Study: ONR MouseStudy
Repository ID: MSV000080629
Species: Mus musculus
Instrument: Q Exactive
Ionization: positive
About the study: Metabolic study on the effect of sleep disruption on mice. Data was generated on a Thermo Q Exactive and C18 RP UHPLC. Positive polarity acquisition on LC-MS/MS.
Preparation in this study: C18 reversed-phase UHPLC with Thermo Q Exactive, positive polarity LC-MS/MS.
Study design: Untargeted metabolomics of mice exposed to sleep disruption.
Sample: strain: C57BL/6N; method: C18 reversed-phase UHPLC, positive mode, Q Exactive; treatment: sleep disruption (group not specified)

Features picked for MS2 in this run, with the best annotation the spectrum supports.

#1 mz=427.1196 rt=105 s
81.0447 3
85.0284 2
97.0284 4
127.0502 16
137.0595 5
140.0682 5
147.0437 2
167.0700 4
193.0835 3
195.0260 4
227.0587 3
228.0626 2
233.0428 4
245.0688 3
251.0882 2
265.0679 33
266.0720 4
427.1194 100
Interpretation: C17H24NaO11+; most likely C17H24O11 as [M+Na]+. No structure assigned. Another ion of the same compound would help confirm this. (p = 0.91).
Peak formulas, by exact mass: 85.0284: C4H5O2+; 97.0284: C5H5O2+; 147.0437: C9H7O2+; 167.0700: C9H11O3+; 193.0835: C9H14NaO3+; 195.0260: C7H8NaO5+; 233.0428: C10H10NaO5+; 251.0882: C11H16NaO5+; 265.0679: C11H14NaO6+; 427.1194: precursor

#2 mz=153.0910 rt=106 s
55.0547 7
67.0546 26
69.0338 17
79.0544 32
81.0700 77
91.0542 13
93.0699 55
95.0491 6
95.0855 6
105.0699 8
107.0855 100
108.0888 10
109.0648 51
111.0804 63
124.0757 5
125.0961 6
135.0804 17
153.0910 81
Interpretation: Composition C9H13O2+; not identified further. (p = 1.00).
Peak formulas, by exact mass: 55.0547: C4H7+ loss of C5H6O2; 67.0546: C5H7+ loss of C4H6O2; 69.0338: C4H5O+ loss of C5H8O; 79.0544: C6H7+ loss of C3H6O2; 81.0700: C6H9+ loss of C3H4O2; 91.0542: C7H7+ loss of C2H6O2; 93.0699: C7H9+ loss of C2H4O2; 95.0491: C6H7O+ loss of C3H6O; 95.0855: C7H11+ loss of C2H2O2; 105.0699: C8H9+ loss of CH4O2; 107.0855: C8H11+ loss of CH2O2; 109.0648: C7H9O+ loss of C2H4O; 111.0804: C7H11O+ loss of C2H2O; 125.0961: C8H13O+ loss of CO; 135.0804: C9H11O+ loss of H2O; 153.0910: precursor

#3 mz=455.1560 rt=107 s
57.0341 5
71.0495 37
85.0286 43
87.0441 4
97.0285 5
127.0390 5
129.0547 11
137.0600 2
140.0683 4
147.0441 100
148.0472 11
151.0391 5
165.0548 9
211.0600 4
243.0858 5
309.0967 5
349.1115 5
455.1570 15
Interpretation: Composition C21H27O11+; not identified further. (p = 1.00).
Peak formulas, by exact mass: 57.0341: C3H5O+; 71.0495: C4H7O+; 85.0286: C4H5O2+; 97.0285: C5H5O2+; 127.0390: C6H7O3+; 129.0547: C6H9O3+; 147.0441: C9H7O2+; 151.0391: C8H7O3+; 165.0548: C9H9O3+; 243.0858: C11H15O6+; 309.0967: C15H17O7+; 349.1115: C14H21O10+; 455.1570: precursor

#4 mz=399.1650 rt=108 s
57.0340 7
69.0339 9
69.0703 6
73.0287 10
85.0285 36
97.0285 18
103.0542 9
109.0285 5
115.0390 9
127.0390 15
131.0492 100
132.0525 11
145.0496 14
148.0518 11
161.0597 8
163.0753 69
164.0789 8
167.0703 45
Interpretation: Composition C19H27O9+; not identified further. (p = 1.00).
Peak formulas, by exact mass: 57.0340: C3H5O+; 69.0339: C4H5O+; 69.0703: C5H9+; 73.0287: C3H5O2+; 85.0285: C4H5O2+; 97.0285: C5H5O2+; 103.0542: C8H7+; 109.0285: C6H5O2+; 115.0390: C5H7O3+; 127.0390: C6H7O3+; 131.0492: C9H7O+; 145.0496: C6H9O4+; 148.0518: C9H8O2+•; 161.0597: C10H9O2+; 163.0753: C10H11O2+; 167.0703: C9H11O3+

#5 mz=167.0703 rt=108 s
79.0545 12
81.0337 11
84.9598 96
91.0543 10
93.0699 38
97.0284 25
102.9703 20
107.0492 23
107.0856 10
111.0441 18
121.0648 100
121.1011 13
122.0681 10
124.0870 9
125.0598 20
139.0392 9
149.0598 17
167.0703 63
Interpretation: Composition C9H11O3+; not identified further. (p = 1.00).
Peak formulas, by exact mass: 79.0545: C6H7+ loss of C3H4O3; 81.0337: C5H5O+ loss of C4H6O2; 91.0543: C7H7+ loss of C2H4O3; 93.0699: C7H9+ loss of C2H2O3; 97.0284: C5H5O2+ loss of C4H6O; 107.0492: C7H7O+ loss of C2H4O2; 111.0441: C6H7O2+ loss of C3H4O; 125.0598: C7H9O2+ loss of C2H2O; 139.0392: C7H7O3+ loss of C2H4; 149.0598: C9H9O2+ loss of H2O; 167.0703: precursor

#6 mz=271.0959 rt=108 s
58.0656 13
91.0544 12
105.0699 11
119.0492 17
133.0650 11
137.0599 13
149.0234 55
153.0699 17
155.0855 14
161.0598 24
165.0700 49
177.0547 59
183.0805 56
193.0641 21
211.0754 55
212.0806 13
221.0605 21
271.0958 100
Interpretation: Composition C16H15O4+; not identified further. (p = 0.97).
Peak formulas, by exact mass: 91.0544: C7H7+; 105.0699: C8H9+; 119.0492: C8H7O+; 133.0650: C9H9O+; 149.0234: C8H5O3+; 153.0699: C12H9+; 155.0855: C12H11+; 161.0598: C10H9O2+; 165.0700: C13H9+; 177.0547: C10H9O3+ loss of C6H6O; 183.0805: C13H11O+ loss of C3H4O3; 193.0641: C14H9O+ loss of C2H6O3; 211.0754: C14H11O2+ loss of C2H4O2; 221.0605: C15H9O2+ loss of CH6O2; 271.0958: precursor

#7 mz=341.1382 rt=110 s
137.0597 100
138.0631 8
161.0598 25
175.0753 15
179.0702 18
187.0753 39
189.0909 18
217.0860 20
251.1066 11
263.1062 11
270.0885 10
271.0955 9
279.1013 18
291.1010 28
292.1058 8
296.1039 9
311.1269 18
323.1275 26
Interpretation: Composition C20H21O5+; not identified further. (p = 1.00).
Peak formulas, by exact mass: 161.0598: C10H9O2+; 175.0753: C11H11O2+; 179.0702: C10H11O3+; 187.0753: C12H11O2+; 189.0909: C12H13O2+; 217.0860: C13H13O3+; 251.1066: C17H15O2+ loss of C3H6O3; 263.1062: C18H15O2+ loss of C2H6O3; 270.0885: C16H14O4+•; 271.0955: C16H15O4+ loss of C4H6O; 279.1013: C18H15O3+ loss of C2H6O2; 291.1010: C19H15O3+ loss of CH6O2; 311.1269: C19H19O4+ loss of CH2O; 323.1275: C20H19O4+ loss of H2O

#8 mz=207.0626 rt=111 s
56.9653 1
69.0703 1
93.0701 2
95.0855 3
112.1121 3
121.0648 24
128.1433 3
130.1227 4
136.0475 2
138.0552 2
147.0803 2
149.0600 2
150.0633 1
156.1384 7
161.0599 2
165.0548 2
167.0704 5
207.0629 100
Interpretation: C9H12NaO4+; most likely C9H12O4 as [M+Na]+. No structure assigned. (p = 0.92).
Peak formulas, by exact mass: 69.0703: C5H9+; 93.0701: C7H9+; 95.0855: C7H11+; 149.0600: C9H9O2+ loss of H3NaO2; 165.0548: C9H9O3+ loss of H3NaO; 167.0704: C9H11O3+ loss of HNaO; 207.0629: precursor

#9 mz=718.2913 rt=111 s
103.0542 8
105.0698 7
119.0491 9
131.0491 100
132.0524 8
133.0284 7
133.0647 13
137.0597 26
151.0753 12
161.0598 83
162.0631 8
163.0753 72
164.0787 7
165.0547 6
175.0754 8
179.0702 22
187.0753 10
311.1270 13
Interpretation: C32H48NO17+; most likely C32H44O17 as [M+NH4]+. No structure assigned. (p = 1.00).
Possible structures for C32H44O17 [M+NH4]+ (probability): COc1cc(C=CCOC2OC(CO)C(O)C(O)C2O)ccc1OC(CO)C(O)c1ccc(OC2OC(CO)C(O)C(O)C2O)c(OC)c1 (0.14); COc1cc(C=CCO)ccc1OC(CO)C(OC1OC(CO)C(O)C(O)C1O)c1ccc(OC2OC(CO)C(O)C(O)C2O)c(OC)c1 (in silico) (0.03); other (0.83)
Peak formulas, by exact mass: 103.0542: C8H7+; 105.0698: C8H9+; 119.0491: C8H7O+; 131.0491: C9H7O+; 133.0284: C8H5O2+; 133.0647: C9H9O+; 151.0753: C9H11O2+; 161.0598: C10H9O2+; 163.0753: C10H11O2+; 165.0547: C9H9O3+; 175.0754: C11H11O2+; 179.0702: C10H11O3+; 187.0753: C12H11O2+; 311.1270: C19H19O4+

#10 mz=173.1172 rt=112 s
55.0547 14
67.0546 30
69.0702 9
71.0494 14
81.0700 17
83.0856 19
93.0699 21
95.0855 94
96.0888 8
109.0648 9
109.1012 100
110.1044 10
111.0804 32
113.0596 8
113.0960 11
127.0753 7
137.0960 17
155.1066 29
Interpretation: Composition C9H17O3+; not identified further. (p = 1.00).
Peak formulas, by exact mass: 55.0547: C4H7+; 67.0546: C5H7+; 69.0702: C5H9+; 71.0494: C4H7O+; 81.0700: C6H9+ loss of C3H8O3; 83.0856: C6H11+ loss of C3H6O3; 93.0699: C7H9+ loss of C2H8O3; 95.0855: C7H11+ loss of C2H6O3; 109.0648: C7H9O+ loss of C2H8O2; 109.1012: C8H13+ loss of CH2O2 + H2O; 111.0804: C7H11O+ loss of C2H6O2; 113.0596: C6H9O2+ loss of C3H8O; 113.0960: C7H13O+ loss of C2H4O2; 127.0753: C7H11O2+ loss of C2H6O; 137.0960: C9H13O+ loss of 2 H2O; 155.1066: C9H15O2+ loss of H2O

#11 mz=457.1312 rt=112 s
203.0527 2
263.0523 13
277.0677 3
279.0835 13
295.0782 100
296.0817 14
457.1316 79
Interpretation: C18H26NaO12+; most likely C18H26O12 as [M+Na]+. No structure assigned. Class: Prenol lipids. (p = 0.99).
Possible structures for C18H26O12 [M+Na]+ (probability): COC(=O)CC1C(C(=O)OC)=COC(OC2OC(CO)C(O)C(O)C2O)C1=CCO (0.40); other (0.60)
Peak formulas, by exact mass: 263.0523: C11H12NaO6+; 279.0835: C12H16NaO6+; 295.0782: C12H16NaO7+; 457.1316: precursor

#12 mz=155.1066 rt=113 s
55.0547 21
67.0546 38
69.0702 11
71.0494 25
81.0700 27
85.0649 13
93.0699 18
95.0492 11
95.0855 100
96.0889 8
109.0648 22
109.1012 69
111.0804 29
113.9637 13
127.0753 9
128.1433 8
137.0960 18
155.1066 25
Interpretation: Composition C9H15O2+; not identified further. (p = 1.00).
Peak formulas, by exact mass: 55.0547: C4H7+; 67.0546: C5H7+ loss of C4H8O2; 69.0702: C5H9+ loss of C4H6O2; 71.0494: C4H7O+ loss of C5H8O; 81.0700: C6H9+ loss of C3H6O2; 85.0649: C5H9O+ loss of C4H6O; 93.0699: C7H9+ loss of C2H6O2; 95.0492: C6H7O+ loss of C3H8O; 95.0855: C7H11+ loss of C2H4O2; 109.0648: C7H9O+ loss of C2H6O; 109.1012: C8H13+ loss of CH2O2; 111.0804: C7H11O+ loss of C2H4O; 127.0753: C7H11O2+ loss of C2H4; 137.0960: C9H13O+ loss of H2O; 155.1066: precursor

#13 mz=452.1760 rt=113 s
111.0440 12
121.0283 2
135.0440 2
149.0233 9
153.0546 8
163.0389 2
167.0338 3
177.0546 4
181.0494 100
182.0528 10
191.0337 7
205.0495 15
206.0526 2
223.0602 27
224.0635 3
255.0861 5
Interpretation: C18H30NO12+; most likely C18H26O12 as [M+NH4]+. No structure assigned. Class: Prenol lipids. (p = 1.00).
Possible structures for C18H26O12 [M+NH4]+ (probability): COC(=O)CC1C(C(=O)OC)=COC(OC2OC(CO)C(O)C(O)C2O)C1=CCO (0.35); other (0.65)
Peak formulas, by exact mass: 111.0440: C6H7O2+; 149.0233: C8H5O3+; 153.0546: C8H9O3+; 177.0546: C10H9O3+; 181.0494: C9H9O4+; 191.0337: C10H7O4+; 205.0495: C11H9O4+; 223.0602: C11H11O5+; 255.0861: C12H15O6+

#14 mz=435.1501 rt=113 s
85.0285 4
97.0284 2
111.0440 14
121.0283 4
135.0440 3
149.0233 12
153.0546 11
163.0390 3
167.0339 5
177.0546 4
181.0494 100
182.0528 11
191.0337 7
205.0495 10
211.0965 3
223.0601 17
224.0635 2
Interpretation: C18H27O12+; most likely C18H26O12 as [M+H]+. No structure assigned. Class: Prenol lipids. (p = 0.99).
Possible structures for C18H26O12 [M+H]+ (probability): COC(=O)CC1C(C(=O)OC)=COC(OC2OC(CO)C(O)C(O)C2O)C1=CCO (0.24); other (0.76)
Peak formulas, by exact mass: 111.0440: C6H7O2+; 149.0233: C8H5O3+; 153.0546: C8H9O3+; 167.0339: C8H7O4+; 177.0546: C10H9O3+; 181.0494: C9H9O4+; 191.0337: C10H7O4+; 205.0495: C11H9O4+; 223.0601: C11H11O5+

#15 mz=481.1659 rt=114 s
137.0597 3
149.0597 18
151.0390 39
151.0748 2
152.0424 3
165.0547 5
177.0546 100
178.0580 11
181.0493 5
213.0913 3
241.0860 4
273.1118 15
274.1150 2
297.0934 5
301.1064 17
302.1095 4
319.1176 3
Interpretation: C23H29O11+; most likely C23H28O11 as [M+H]+. No structure assigned. (p = 0.98).
Peak formulas, by exact mass: 149.0597: C9H9O2+; 151.0390: C8H7O3+; 165.0547: C9H9O3+; 177.0546: C10H9O3+; 181.0493: C9H9O4+; 241.0860: C15H13O3+; 273.1118: C16H17O4+; 301.1064: C17H17O5+

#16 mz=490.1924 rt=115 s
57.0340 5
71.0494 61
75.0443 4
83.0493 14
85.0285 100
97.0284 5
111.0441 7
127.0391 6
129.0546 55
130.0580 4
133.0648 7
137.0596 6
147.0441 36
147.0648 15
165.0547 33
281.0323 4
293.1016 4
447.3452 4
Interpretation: Level 3: related to the [M+NH4]+ ion of Glucopyranoside, 4-ethenylphenyl 6-O-(6-deoxy-alpha-L-mannopyranosyl)-, C=Cc1ccc(OC2OC(COC3OC(C)C(O)C(O)C3O)C(O)C(O)C2O)cc1, with +CO2 (+43.9898 Da). That gives C21H28O12 ([M+NH4]+). Treat the relationship as a lead only.
Peak formulas, by exact mass: 57.0340: C3H5O+; 71.0494: C4H7O+; 75.0443: C3H7O2+; 83.0493: C5H7O+; 85.0285: C4H5O2+; 97.0284: C5H5O2+; 111.0441: C6H7O2+; 127.0391: C6H7O3+; 129.0546: C6H9O3+; 133.0648: C9H9O+; 147.0648: C6H11O4+; 165.0547: C9H9O3+

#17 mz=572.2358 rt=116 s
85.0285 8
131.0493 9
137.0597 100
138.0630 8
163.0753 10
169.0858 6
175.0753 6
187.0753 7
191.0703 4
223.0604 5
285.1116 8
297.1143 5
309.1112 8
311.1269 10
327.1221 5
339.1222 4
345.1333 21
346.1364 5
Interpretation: C26H38NO13+; most likely C26H34O13 as [M+NH4]+. No structure assigned. (p = 0.93).
Possible structures for C26H34O13 [M+NH4]+ (probability): COc1cc(C2OCC(O)(Cc3ccc(OC4OC(CO)C(O)C(O)C4O)c(OC)c3)C2(O)CO)ccc1O (0.06); COc1cc(CC2(O)COC(c3ccc(OC4OC(CO)C(O)C(O)C4O)c(OC)c3)C2(O)CO)ccc1O (0.04); other (0.90)
Peak formulas, by exact mass: 85.0285: C4H5O2+; 131.0493: C9H7O+; 163.0753: C10H11O2+; 169.0858: C9H13O3+; 175.0753: C11H11O2+; 187.0753: C12H11O2+; 191.0703: C11H11O3+; 223.0604: C11H11O5+; 285.1116: C17H17O4+; 309.1112: C19H17O4+; 311.1269: C19H19O4+; 345.1333: C19H21O6+

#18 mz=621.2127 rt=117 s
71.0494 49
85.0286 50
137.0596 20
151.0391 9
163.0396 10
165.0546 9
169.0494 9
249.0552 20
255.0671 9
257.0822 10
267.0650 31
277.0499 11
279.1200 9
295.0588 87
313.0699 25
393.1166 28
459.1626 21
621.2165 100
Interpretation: C28H38NaO14+; most likely C28H38O14 as [M+Na]+. No structure assigned. Class: Lignan glycosides. Another ion of the same compound would help confirm this. (p = 0.92).
Peak formulas, by exact mass: 71.0494: C4H7O+; 85.0286: C4H5O2+; 151.0391: C8H7O3+; 163.0396: C9H7O3+; 165.0546: C9H9O3+; 169.0494: C8H9O4+; 249.0552: C16H9O3+; 257.0822: C15H13O4+; 267.0650: C16H11O4+; 277.0499: C17H9O4+; 279.1200: C13H20NaO5+; 459.1626: C22H28NaO9+; 621.2165: precursor

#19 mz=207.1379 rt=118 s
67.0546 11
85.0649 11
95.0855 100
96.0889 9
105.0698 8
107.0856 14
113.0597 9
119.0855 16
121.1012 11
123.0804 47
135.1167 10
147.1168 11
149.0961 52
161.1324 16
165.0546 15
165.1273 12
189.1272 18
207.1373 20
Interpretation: Composition C13H19O2+; not identified further. Possibly formed in the source. (p = 1.00).
Peak formulas, by exact mass: 67.0546: C5H7+; 85.0649: C5H9O+; 95.0855: C7H11+; 105.0698: C8H9+; 107.0856: C8H11+; 113.0597: C6H9O2+ loss of C7H10; 119.0855: C9H11+ loss of C4H8O2; 121.1012: C9H13+ loss of C4H6O2; 123.0804: C8H11O+ loss of C5H8O; 135.1167: C10H15+ loss of C3H4O2; 147.1168: C11H15+ loss of C2H4O2; 149.0961: C10H13O+ loss of C3H6O; 161.1324: C12H17+ loss of CH2O2; 165.1273: C11H17O+ loss of C2H2O; 189.1272: C13H17O+ loss of H2O; 207.1373: precursor

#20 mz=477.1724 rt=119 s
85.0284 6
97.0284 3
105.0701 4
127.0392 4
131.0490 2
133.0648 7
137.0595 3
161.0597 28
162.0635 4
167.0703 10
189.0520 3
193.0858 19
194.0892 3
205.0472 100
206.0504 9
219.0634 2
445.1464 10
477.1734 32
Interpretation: C22H30NaO10+; most likely C22H30O10 as [M+Na]+. No structure assigned. (p = 0.98).
Peak formulas, by exact mass: 85.0284: C4H5O2+; 133.0648: C9H9O+; 161.0597: C10H9O2+; 167.0703: C9H11O3+; 193.0858: C11H13O3+; 205.0472: C9H10NaO4+; 445.1464: C21H26NaO9+ loss of CH4O; 477.1734: precursor

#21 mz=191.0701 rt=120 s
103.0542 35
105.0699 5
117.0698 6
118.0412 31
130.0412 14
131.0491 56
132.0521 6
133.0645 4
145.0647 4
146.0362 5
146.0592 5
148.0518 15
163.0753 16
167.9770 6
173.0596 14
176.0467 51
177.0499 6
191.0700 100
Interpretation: Composition C11H11O3+; not identified further. (p = 1.00).
Peak formulas, by exact mass: 103.0542: C8H7+ loss of C3H4O3; 105.0699: C8H9+ loss of C3H2O3; 117.0698: C9H9+ loss of C2H2O3; 118.0412: C8H6O+•; 130.0412: C9H6O+•; 131.0491: C9H7O+ loss of C2H4O2; 133.0645: C9H9O+ loss of C2H2O2; 145.0647: C10H9O+ loss of CH2O2; 148.0518: C9H8O2+•; 163.0753: C10H11O2+ loss of CO; 173.0596: C11H9O2+ loss of H2O; 176.0467: C10H8O3+•; 191.0700: precursor

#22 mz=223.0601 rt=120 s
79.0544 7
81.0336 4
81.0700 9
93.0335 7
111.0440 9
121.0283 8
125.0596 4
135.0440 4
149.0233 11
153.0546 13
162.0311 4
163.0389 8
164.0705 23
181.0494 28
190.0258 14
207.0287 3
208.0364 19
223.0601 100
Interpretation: Composition C11H11O5+; not identified further. Possibly formed in the source. (p = 1.00).
Peak formulas, by exact mass: 79.0544: C6H7+; 81.0336: C5H5O+; 93.0335: C6H5O+; 111.0440: C6H7O2+; 121.0283: C7H5O2+; 125.0596: C7H9O2+ loss of C4H2O3; 135.0440: C8H7O2+ loss of C3H4O3; 149.0233: C8H5O3+ loss of C3H6O2; 153.0546: C8H9O3+ loss of C3H2O2; 162.0311: C9H6O3+•; 163.0389: C9H7O3+ loss of C2H4O2; 181.0494: C9H9O4+ loss of C2H2O; 190.0258: C10H6O4+•; 207.0287: C10H7O5+ loss of CH4; 208.0364: C10H8O5+•; 223.0601: precursor

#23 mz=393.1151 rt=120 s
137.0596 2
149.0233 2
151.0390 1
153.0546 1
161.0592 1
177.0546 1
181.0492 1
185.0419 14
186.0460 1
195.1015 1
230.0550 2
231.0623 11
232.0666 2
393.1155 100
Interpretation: C17H22NaO9+; most likely C17H22O9 as [M+Na]+. No structure assigned. Class: Organooxygen compounds. (p = 0.98).
Peak formulas, by exact mass: 149.0233: C8H5O3+; 151.0390: C8H7O3+; 153.0546: C8H9O3+; 161.0592: C10H9O2+; 177.0546: C10H9O3+; 181.0492: C9H9O4+; 185.0419: C6H10NaO5+; 195.1015: C11H15O3+; 230.0550: C11H11NaO4+•; 231.0623: C11H12NaO4+; 393.1155: precursor

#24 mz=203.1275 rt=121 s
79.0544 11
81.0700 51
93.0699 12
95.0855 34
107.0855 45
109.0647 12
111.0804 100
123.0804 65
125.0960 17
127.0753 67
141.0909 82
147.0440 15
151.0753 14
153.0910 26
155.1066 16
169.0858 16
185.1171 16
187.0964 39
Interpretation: Composition C10H19O4+; not identified further. (p = 0.98).
Peak formulas, by exact mass: 79.0544: C6H7+; 81.0700: C6H9+; 93.0699: C7H9+; 95.0855: C7H11+; 107.0855: C8H11+ loss of C2H8O4; 109.0647: C7H9O+ loss of C3H10O3; 111.0804: C7H11O+ loss of C3H8O3; 123.0804: C8H11O+ loss of C2H8O3; 125.0960: C8H13O+ loss of C2H6O3; 127.0753: C7H11O2+ loss of C3H8O2; 141.0909: C8H13O2+ loss of C2H6O2; 151.0753: C9H11O2+ loss of CH8O2; 153.0910: C9H13O2+ loss of CH6O2; 155.1066: C9H15O2+ loss of CH4O2; 169.0858: C9H13O3+ loss of CH6O; 185.1171: C10H17O3+ loss of H2O; 187.0964: C9H15O4+ loss of CH4

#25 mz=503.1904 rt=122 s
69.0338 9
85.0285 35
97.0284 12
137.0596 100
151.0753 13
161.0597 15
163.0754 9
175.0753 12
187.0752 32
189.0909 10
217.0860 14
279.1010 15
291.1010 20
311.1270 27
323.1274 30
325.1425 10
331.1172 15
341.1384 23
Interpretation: Composition C26H31O10+; not identified further. (p = 0.99).
Peak formulas, by exact mass: 69.0338: C4H5O+; 85.0285: C4H5O2+; 97.0284: C5H5O2+; 151.0753: C9H11O2+; 161.0597: C10H9O2+; 163.0754: C10H11O2+; 175.0753: C11H11O2+; 187.0752: C12H11O2+; 189.0909: C12H13O2+; 217.0860: C13H13O3+; 279.1010: C18H15O3+; 291.1010: C19H15O3+; 311.1270: C19H19O4+; 323.1274: C20H19O4+; 325.1425: C20H21O4+; 331.1172: C18H19O6+; 341.1384: C20H21O5+

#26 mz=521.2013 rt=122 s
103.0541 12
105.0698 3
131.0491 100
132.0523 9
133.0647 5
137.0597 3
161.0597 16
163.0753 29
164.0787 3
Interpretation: Composition C26H33O11+; not identified further. (p = 1.00).
Peak formulas, by exact mass: 103.0541: C8H7+; 131.0491: C9H7O+; 133.0647: C9H9O+; 161.0597: C10H9O2+; 163.0753: C10H11O2+

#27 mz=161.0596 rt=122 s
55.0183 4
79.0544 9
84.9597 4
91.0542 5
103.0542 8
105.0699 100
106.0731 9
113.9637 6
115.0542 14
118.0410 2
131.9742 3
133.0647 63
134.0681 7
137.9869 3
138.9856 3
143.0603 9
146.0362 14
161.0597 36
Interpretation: Composition C10H9O2+; not identified further. (p = 1.00).
Peak formulas, by exact mass: 79.0544: C6H7+ loss of C4H2O2; 91.0542: C7H7+ loss of C3H2O2; 103.0542: C8H7+ loss of C2H2O2; 105.0699: C8H9+ loss of C2O2; 115.0542: C9H7+ loss of CH2O2; 133.0647: C9H9O+ loss of CO; 146.0362: C9H6O2+•; 161.0597: precursor

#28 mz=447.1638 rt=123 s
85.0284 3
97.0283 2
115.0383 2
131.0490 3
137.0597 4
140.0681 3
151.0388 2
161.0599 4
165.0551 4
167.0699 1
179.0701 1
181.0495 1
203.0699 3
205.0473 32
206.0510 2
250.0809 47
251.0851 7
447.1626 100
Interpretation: C21H28NaO9+; most likely C21H28O9 as [M+Na]+. No structure assigned. (p = 0.93).
Possible structures for C21H28O9 [M+Na]+ (probability): COc1cc(C(O)C(CO)Oc2c(OC)cc(CC(O)CO)cc2OC)ccc1O (0.46); COc1cc(C(O)C(CO)Oc2c(OC)cc(C(C)O)cc2OC)cc(OC)c1O (0.08); other (0.46)
Peak formulas, by exact mass: 85.0284: C4H5O2+; 115.0383: C5H7O3+; 131.0490: C9H7O+; 161.0599: C10H9O2+; 165.0551: C9H9O3+; 203.0699: C12H11O3+; 205.0473: C9H10NaO4+; 250.0809: C11H15NaO5+•; 447.1626: precursor

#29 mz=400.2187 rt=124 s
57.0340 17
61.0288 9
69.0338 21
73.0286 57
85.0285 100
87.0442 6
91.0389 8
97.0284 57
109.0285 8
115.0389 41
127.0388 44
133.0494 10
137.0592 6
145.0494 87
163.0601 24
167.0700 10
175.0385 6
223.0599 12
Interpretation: C16H34NO10+; most likely C16H30O10 as [M+NH4]+. No structure assigned. Class: Fatty Acyls. (p = 0.98).
Possible structures for C16H30O10 [M+NH4]+ (probability): CC(C)CCOC1OC(COC2OCC(O)C(O)C2O)C(O)C(O)C1O (0.10); CCCCCOC1OC(COC2OCC(O)C(O)C2O)C(O)C(O)C1O (in silico) (0.08); other (0.82)
Peak formulas, by exact mass: 57.0340: C3H5O+; 61.0288: C2H5O2+; 69.0338: C4H5O+; 73.0286: C3H5O2+; 85.0285: C4H5O2+; 87.0442: C4H7O2+; 91.0389: C3H7O3+; 97.0284: C5H5O2+; 109.0285: C6H5O2+; 115.0389: C5H7O3+; 127.0388: C6H7O3+; 133.0494: C5H9O4+; 145.0494: C6H9O4+; 163.0601: C6H11O5+; 167.0700: C9H11O3+; 175.0385: C10H7O3+
